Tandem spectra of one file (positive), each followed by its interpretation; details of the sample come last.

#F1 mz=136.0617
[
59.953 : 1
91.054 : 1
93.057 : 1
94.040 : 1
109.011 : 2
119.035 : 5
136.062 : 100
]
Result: The ion is C5H6N5+. Class: Imidazopyrimidines. Observed at 18.2 min. Energy setting: 40.
Annotated peaks: 94.040: C4H4N3+ loss of CH2N2; 119.035: C5H3N4+ loss of NH3; 136.062: C5H6N5+ (precursor)

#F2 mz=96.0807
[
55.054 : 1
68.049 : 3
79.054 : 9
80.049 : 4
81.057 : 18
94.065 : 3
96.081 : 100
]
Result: C6H10N+; most likely C6H9N as [M+H]+. No structure assigned. Observed at 18.2 min. Energy setting: 40.
Structure candidates for C6H9N [M+H]+, most likely first: 2,5-Dimethyl-1H-pyrrole, Cc1ccc(C)[nH]1 15%; 2,4-dimethyl-1H-pyrrole, Cc1c[nH]c(C)c1 6%; 2,3-dimethyl-1H-pyrrole, Cc1cc[nH]c1C 5%; 3,4-dimethyl-1H-pyrrole, Cc1c[nH]cc1C 3%; none of these 71%
Annotated peaks: 55.054: C4H7+ loss of C2H3N; 68.049: C4H6N+ loss of C2H4; 79.054: C6H7+ loss of NH3; 80.049: C5H6N+ loss of CH4; 96.081: C6H10N+ (precursor)

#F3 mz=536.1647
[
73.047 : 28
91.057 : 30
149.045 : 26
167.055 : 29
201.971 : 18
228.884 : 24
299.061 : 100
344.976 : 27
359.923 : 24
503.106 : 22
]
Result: Unknown. Observed at 18.1 min. Energy setting: 40.

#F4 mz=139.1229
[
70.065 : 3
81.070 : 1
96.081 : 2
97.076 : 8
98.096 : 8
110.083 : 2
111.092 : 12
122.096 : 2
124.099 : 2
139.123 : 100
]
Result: The ion is C8H15N2+. Observed at 18.1 min. Energy setting: 40.
Annotated peaks: 70.065: C4H8N+ loss of C4H7N; 81.070: C6H9+ loss of C2H6N2; 96.081: C6H10N+ loss of C2H5N; 97.076: C5H9N2+ loss of C3H6; 98.096: C6H12N+ loss of C2H3N; 111.092: C6H11N2+ loss of C2H4; 122.096: C8H12N+ loss of NH3; 139.123: C8H15N2+ (precursor)

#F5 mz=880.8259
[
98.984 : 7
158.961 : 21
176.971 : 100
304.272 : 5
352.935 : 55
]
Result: Not annotated. Observed at 18.1 min. Energy setting: 40.

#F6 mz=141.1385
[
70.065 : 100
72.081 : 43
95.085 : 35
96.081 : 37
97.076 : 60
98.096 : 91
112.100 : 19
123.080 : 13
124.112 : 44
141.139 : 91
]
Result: C8H17N2+; most likely C8H16N2 as [M+H]+. No structure assigned. Observed at 18.2 min. Energy setting: 40.
Annotated peaks: 70.065: C4H8N+ loss of C4H9N; 72.081: C4H10N+ loss of C4H7N; 95.085: C7H11+ loss of CH6N2; 96.081: C6H10N+ loss of C2H7N; 97.076: C5H9N2+ loss of C3H8; 98.096: C6H12N+ loss of C2H5N; 124.112: C8H14N+ loss of NH3; 141.139: C8H17N2+ (precursor)

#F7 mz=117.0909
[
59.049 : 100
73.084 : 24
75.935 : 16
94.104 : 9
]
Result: The ion is C6H13O2+. Observed at 18.1 min. Energy setting: 40.
Annotated peaks: 59.049: C3H7O+ loss of C3H6O

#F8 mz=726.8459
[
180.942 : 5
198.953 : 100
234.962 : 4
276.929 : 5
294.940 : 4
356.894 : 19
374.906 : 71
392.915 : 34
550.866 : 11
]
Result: Unknown. Observed at 18.1 min. Energy setting: 40.

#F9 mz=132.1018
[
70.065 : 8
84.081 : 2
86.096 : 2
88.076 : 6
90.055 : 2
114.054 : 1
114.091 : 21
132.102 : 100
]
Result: C6H13NO2, [M+H]+: 4-(2-Hydroxyethyl)morpholine or an isomer (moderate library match). OCCN1CCOCC1. Observed at 18.1 min. Energy setting: 40.
Annotated peaks: 70.065: C4H8N+ loss of C2H6O2; 84.081: C5H10N+ loss of CH4O2; 86.096: C5H12N+ loss of CH2O2; 88.076: C4H10NO+ loss of C2H4O; 114.091: C6H12NO+ loss of H2O; 132.102: C6H14NO2+ (precursor)

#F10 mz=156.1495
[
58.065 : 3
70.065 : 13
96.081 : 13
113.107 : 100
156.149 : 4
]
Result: C8H18N3+; most likely C8H17N3 as [M+H]+. No structure assigned. Observed at 18.1 min. Energy setting: 40.
Structure candidates for C8H17N3 [M+H]+, most likely first: 1-[2-(aziridin-1-yl)ethyl]piperazine, C1CN(CCN2CC2)CCN1 10%; none of these 90%
Annotated peaks: 70.065: C4H8N+ loss of C4H10N2; 96.081: C6H10N+ loss of C2H8N2; 113.107: C6H13N2+ loss of C2H5N; 156.149: C8H18N3+ (precursor)

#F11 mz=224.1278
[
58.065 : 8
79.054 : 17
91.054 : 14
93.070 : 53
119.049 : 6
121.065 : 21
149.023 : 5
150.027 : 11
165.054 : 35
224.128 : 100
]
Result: The ion is C12H18NO3+. Observed at 18.2 min. Energy setting: 40.
Structure candidates for C12H18NO3 [M]+, most likely first: tyrosine betaine, C[N+](C)(C)C(Cc1ccc(O)cc1)C(=O)O 10%; C[N+](C)(C)CC(OC(=O)O)c1ccccc1 (in silico) 5%; none of these 85%
Annotated peaks: 58.065: C3H8N+ loss of C9H10O3; 79.054: C6H7+ loss of C6H11NO3; 91.054: C7H7+ loss of C5H11NO3; 93.070: C7H9+ loss of C5H9NO3; 119.049: C8H7O+ loss of C4H11NO2; 121.065: C8H9O+ loss of C4H9NO2; 165.054: C9H9O3+ loss of C3H9N; 224.128: C12H18NO3+ (precursor)

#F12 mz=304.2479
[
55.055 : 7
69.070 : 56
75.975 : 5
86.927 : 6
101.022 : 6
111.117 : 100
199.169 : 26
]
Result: The ion is C16H34NO4+. Class: Carboxylic acids and derivatives. Observed at 18.1 min. Energy setting: 40.
Annotated peaks: 55.055: C4H7+; 69.070: C5H9+; 111.117: C8H15+ loss of C8H19NO4; 199.169: C12H23O2+ loss of C4H11NO2

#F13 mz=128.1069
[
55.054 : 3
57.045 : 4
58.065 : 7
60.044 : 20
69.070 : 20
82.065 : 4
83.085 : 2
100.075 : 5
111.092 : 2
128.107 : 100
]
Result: The ion is C7H14NO+. Observed at 18.2 min. Energy setting: 40.
Structure candidates for C7H13NO [M+H]+, most likely first: N-cyclopentylacetamide, CC(=O)NC1CCCC1 17%; 2,4,4-trimethyl-5,6-dihydro-1,3-oxazine, CC1=NC(C)(C)CCO1 4%; none of these 79%
Annotated peaks: 55.054: C4H7+ loss of C3H7NO; 58.065: C3H8N+ loss of C4H6O; 60.044: C2H6NO+ loss of C5H8; 69.070: C5H9+ loss of C2H5NO; 82.065: C5H8N+ loss of C2H6O; 83.085: C6H11+ loss of CH3NO; 100.075: C5H10NO+ loss of C2H4; 128.107: C7H14NO+ (precursor)

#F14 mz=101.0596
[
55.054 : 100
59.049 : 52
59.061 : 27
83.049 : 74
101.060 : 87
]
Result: C5H9O2+; most likely C5H8O2 as [M+H]+. No structure assigned. Class: Lactones. Observed at 18.1 min. Energy setting: 40.
Structure candidates for C5H8O2 [M+H]+, most likely first: Gamma-Valerolactone, CC1CCC(=O)O1 27%; 4-ethyloxetan-2-one, CCC1CC(=O)O1 4%; 5-valerolactone, O=C1CCCCO1 4%; pent-2-enoic acid, CCC=CC(=O)O 4%; none of these 61%
Annotated peaks: 55.054: C4H7+ loss of CH2O2; 59.049: C3H7O+ loss of C2H2O; 83.049: C5H7O+ loss of H2O; 101.060: C5H9O2+ (precursor)

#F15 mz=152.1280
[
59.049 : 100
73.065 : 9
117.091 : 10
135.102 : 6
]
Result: C6H18NO3+; most likely C6H14O3 as [M+NH4]+. No structure assigned. Class: Organooxygen compounds. Observed at 18.0 min. Energy setting: 40.
Annotated peaks: 59.049: C3H7O+ loss of C3H11NO2; 73.065: C4H9O+ loss of C2H9NO2; 117.091: C6H13O2+ loss of H2O + NH3; 135.102: C6H15O3+ loss of NH3

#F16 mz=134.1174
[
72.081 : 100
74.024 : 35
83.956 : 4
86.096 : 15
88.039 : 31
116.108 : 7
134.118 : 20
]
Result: C6H16NO2+; most likely C6H15NO2 as [M+H]+. No structure assigned. Observed at 18.1 min. Energy setting: 40.
Structure candidates for C6H15NO2 [M+H]+, most likely first: 2-(propylamino)propane-1,1-diol, CCCNC(C)C(O)O 10%; none of these 90%
Annotated peaks: 72.081: C4H10N+ loss of C2H6O2; 86.096: C5H12N+ loss of CH4O2; 116.108: C6H14NO+ loss of H2O; 134.118: C6H16NO2+ (precursor)

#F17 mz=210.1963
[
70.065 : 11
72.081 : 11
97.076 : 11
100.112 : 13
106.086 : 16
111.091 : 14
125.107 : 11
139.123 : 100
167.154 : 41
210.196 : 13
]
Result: The ion is C12H24N3+. Observed at 18.1 min. Energy setting: 40.
Annotated peaks: 70.065: C4H8N+ loss of C8H16N2; 72.081: C4H10N+ loss of C8H14N2; 97.076: C5H9N2+ loss of C7H15N; 100.112: C6H14N+ loss of C6H10N2; 111.091: C6H11N2+ loss of C6H13N; 125.107: C7H13N2+ loss of C5H11N; 139.123: C8H15N2+ loss of C4H9N; 167.154: C10H19N2+ loss of C2H5N; 210.196: C12H24N3+ (precursor)

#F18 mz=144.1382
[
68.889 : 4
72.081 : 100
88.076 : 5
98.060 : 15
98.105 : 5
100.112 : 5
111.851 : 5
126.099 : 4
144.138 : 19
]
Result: The ion is C8H18NO+. Observed at 18.2 min. Energy setting: 40.
Annotated peaks: 72.081: C4H10N+ loss of C4H8O; 88.076: C4H10NO+ loss of C4H8; 100.112: C6H14N+ loss of C2H4O; 144.138: C8H18NO+ (precursor)

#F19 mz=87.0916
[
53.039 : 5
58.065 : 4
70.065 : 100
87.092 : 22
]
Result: The ion is C4H11N2+. This ion alone may not settle the call. Observed at 18.1 min. Energy setting: 40.
Annotated peaks: 70.065: C4H8N+ loss of NH3; 87.092: C4H11N2+ (precursor)

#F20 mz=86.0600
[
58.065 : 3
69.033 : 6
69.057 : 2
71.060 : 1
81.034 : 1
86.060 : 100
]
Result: The ion is C4H8NO+. Observed at 18.1 min. Energy setting: 40.
Annotated peaks: 58.065: C3H8N+ loss of CO; 69.033: C4H5O+ loss of NH3; 86.060: C4H8NO+ (precursor)

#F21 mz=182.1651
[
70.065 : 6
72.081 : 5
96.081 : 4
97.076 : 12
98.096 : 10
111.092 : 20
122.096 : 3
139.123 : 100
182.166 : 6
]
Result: C10H20N3+; most likely C10H19N3 as [M+H]+. No structure assigned. Observed at 18.2 min. Energy setting: 40.
Annotated peaks: 70.065: C4H8N+ loss of C6H12N2; 72.081: C4H10N+ loss of C6H10N2; 97.076: C5H9N2+ loss of C5H11N; 98.096: C6H12N+ loss of C4H8N2; 111.092: C6H11N2+ loss of C4H9N; 139.123: C8H15N2+ loss of C2H5N; 182.166: C10H20N3+ (precursor)

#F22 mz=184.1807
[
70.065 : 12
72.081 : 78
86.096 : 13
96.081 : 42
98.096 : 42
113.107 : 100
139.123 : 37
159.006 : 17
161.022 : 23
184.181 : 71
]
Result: The ion is C10H22N3+. Observed at 18.1 min. Energy setting: 40.
Structure candidates for C10H21N3 [M+H]+, most likely first: N'-(3,4,5,6-tetrahydro-2H-azepin-7-yl)butane-1,4-diamine, NCCCCNC1=NCCCCC1 12%; none of these 88%
Annotated peaks: 70.065: C4H8N+ loss of C6H14N2; 72.081: C4H10N+ loss of C6H12N2; 86.096: C5H12N+ loss of C5H10N2; 96.081: C6H10N+ loss of C4H12N2; 98.096: C6H12N+ loss of C4H10N2; 113.107: C6H13N2+ loss of C4H9N; 139.123: C8H15N2+ loss of C2H7N; 184.181: C10H22N3+ (precursor)

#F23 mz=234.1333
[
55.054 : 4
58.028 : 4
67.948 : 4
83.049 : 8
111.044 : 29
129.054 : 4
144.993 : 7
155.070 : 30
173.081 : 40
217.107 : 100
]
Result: The ion is C10H20NO5+. Observed at 18.1 min. Energy setting: 40.
Annotated peaks: 55.054: C4H7+ loss of C6H13NO5; 83.049: C5H7O+ loss of C5H13NO4; 111.044: C6H7O2+ loss of C4H13NO3; 155.070: C8H11O3+ loss of C2H9NO2; 173.081: C8H13O4+ loss of C2H7NO; 217.107: C10H17O5+ loss of NH3

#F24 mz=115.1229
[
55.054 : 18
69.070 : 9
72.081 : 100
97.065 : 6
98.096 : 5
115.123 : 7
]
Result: C6H15N2+; most likely C6H14N2 as [M+H]+. No structure assigned. Observed at 18.2 min. Energy setting: 40.
Annotated peaks: 55.054: C4H7+ loss of C2H8N2; 69.070: C5H9+ loss of CH6N2; 72.081: C4H10N+ loss of C2H5N; 98.096: C6H12N+ loss of NH3; 115.123: C6H15N2+ (precursor)

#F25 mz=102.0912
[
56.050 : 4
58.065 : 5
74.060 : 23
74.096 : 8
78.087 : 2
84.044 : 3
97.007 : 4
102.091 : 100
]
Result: The ion is C5H12NO+. Class: Carboxylic acids and derivatives. Observed at 18.2 min. Energy setting: 40.
Annotated peaks: 56.050: C3H6N+ loss of C2H6O; 58.065: C3H8N+ loss of C2H4O; 74.060: C3H8NO+ loss of C2H4; 74.096: C4H12N+ loss of CO; 102.091: C5H12NO+ (precursor)

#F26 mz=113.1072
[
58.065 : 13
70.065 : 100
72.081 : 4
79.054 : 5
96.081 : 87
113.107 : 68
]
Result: The ion is C6H13N2+. Observed at 18.1 min. Energy setting: 40.
Annotated peaks: 58.065: C3H8N+ loss of C3H5N; 70.065: C4H8N+ loss of C2H5N; 72.081: C4H10N+ loss of C2H3N; 96.081: C6H10N+ loss of NH3; 113.107: C6H13N2+ (precursor)

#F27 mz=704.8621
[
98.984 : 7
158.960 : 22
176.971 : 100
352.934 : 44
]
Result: Unassigned. Observed at 18.1 min. Energy setting: 40.

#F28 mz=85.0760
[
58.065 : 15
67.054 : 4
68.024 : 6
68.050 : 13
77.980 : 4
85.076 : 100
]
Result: C4H9N2+; most likely C4H8N2 as [M+H]+. No structure assigned. Observed at 18.2 min. Energy setting: 40.
Annotated peaks: 58.065: C3H8N+ loss of HCN; 68.050: C4H6N+ loss of NH3; 85.076: C4H9N2+ (precursor)

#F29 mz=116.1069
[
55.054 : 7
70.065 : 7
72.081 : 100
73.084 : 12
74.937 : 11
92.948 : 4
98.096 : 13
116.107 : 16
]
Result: The ion is C6H14NO+. Observed at 18.2 min. Energy setting: 40.
Annotated peaks: 55.054: C4H7+ loss of C2H7NO; 70.065: C4H8N+ loss of C2H6O; 72.081: C4H10N+ loss of C2H4O; 98.096: C6H12N+ loss of H2O; 116.107: C6H14NO+ (precursor)

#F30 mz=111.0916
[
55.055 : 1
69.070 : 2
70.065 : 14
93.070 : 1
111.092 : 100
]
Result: The ion is C6H11N2+. Observed at 18.2 min. Energy setting: 40.
Annotated peaks: 69.070: C5H9+ loss of CH2N2; 70.065: C4H8N+ loss of C2H3N; 111.092: C6H11N2+ (precursor)

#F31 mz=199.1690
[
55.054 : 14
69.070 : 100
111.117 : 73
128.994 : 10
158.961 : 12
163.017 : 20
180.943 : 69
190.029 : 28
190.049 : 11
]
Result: The ion is C12H23O2+. Possibly formed in the source. Observed at 18.1 min. Energy setting: 40.
Annotated peaks: 55.054: C4H7+ loss of C8H16O2; 69.070: C5H9+ loss of C7H14O2; 111.117: C8H15+ loss of C4H8O2

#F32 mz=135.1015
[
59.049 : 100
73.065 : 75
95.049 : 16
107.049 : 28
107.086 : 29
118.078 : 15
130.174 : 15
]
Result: C6H15O3+; most likely C6H14O3 as [M+H]+. No structure assigned. Class: Organooxygen compounds. Observed at 18.1 min. Energy setting: 40.
Annotated peaks: 59.049: C3H7O+ loss of C3H8O2; 73.065: C4H9O+ loss of C2H6O2

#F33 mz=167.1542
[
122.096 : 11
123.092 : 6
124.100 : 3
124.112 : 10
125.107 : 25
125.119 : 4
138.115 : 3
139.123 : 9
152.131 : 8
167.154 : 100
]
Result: The ion is C10H19N2+. Observed at 18.1 min. Energy setting: 40.
Annotated peaks: 122.096: C8H12N+ loss of C2H7N; 123.092: C7H11N2+ loss of C3H8; 124.112: C8H14N+ loss of C2H5N; 125.107: C7H13N2+ loss of C3H6; 139.123: C8H15N2+ loss of C2H4; 167.154: C10H19N2+ (precursor)

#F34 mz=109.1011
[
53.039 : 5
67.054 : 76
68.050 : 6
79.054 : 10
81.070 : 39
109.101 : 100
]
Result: The ion is C8H13+. Observed at 18.2 min. Energy setting: 40.
Annotated peaks: 53.039: C4H5+ loss of C4H8; 67.054: C5H7+ loss of C3H6; 79.054: C6H7+ loss of C2H6; 81.070: C6H9+ loss of C2H4; 109.101: C8H13+ (precursor)

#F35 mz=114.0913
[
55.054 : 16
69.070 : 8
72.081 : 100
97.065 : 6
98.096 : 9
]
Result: The ion is C6H12NO+. Observed at 18.2 min. Energy setting: 40.
Annotated peaks: 55.054: C4H7+ loss of C2H5NO; 69.070: C5H9+ loss of CH3NO; 72.081: C4H10N+ loss of C2H2O; 97.065: C6H9O+ loss of NH3

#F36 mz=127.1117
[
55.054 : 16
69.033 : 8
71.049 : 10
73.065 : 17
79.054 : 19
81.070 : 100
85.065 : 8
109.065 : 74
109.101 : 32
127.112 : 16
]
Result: The ion is C8H15O+. Observed at 18.2 min. Energy setting: 40.
Annotated peaks: 55.054: C4H7+ loss of C4H8O; 69.033: C4H5O+ loss of C4H10; 71.049: C4H7O+ loss of C4H8; 73.065: C4H9O+ loss of C4H6; 79.054: C6H7+ loss of C2H8O; 81.070: C6H9+ loss of C2H6O; 85.065: C5H9O+ loss of C3H6; 109.101: C8H13+ loss of H2O; 127.112: C8H15O+ (precursor)

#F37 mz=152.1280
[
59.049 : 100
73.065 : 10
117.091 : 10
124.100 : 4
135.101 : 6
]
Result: C6H18NO3+; most likely C6H14O3 as [M+NH4]+. No structure assigned. Class: Organooxygen compounds. Observed at 18.2 min. Energy setting: 40.
Annotated peaks: 59.049: C3H7O+ loss of C3H11NO2; 73.065: C4H9O+ loss of C2H9NO2; 117.091: C6H13O2+ loss of H2O + NH3; 135.101: C6H15O3+ loss of NH3

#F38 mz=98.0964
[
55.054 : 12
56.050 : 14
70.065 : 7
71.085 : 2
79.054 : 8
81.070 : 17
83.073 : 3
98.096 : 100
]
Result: The ion is C6H12N+. Observed at 18.1 min. Energy setting: 40.
Annotated peaks: 55.054: C4H7+ loss of C2H5N; 56.050: C3H6N+ loss of C3H6; 70.065: C4H8N+ loss of C2H4; 71.085: C5H11+ loss of HCN; 81.070: C6H9+ loss of NH3; 98.096: C6H12N+ (precursor)

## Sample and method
Mass spectrometer: Thermo Q Exactive HF-X Orbitrap
Method: data-dependent MS/MS, positive mode
Run type: pooled QC
Sample: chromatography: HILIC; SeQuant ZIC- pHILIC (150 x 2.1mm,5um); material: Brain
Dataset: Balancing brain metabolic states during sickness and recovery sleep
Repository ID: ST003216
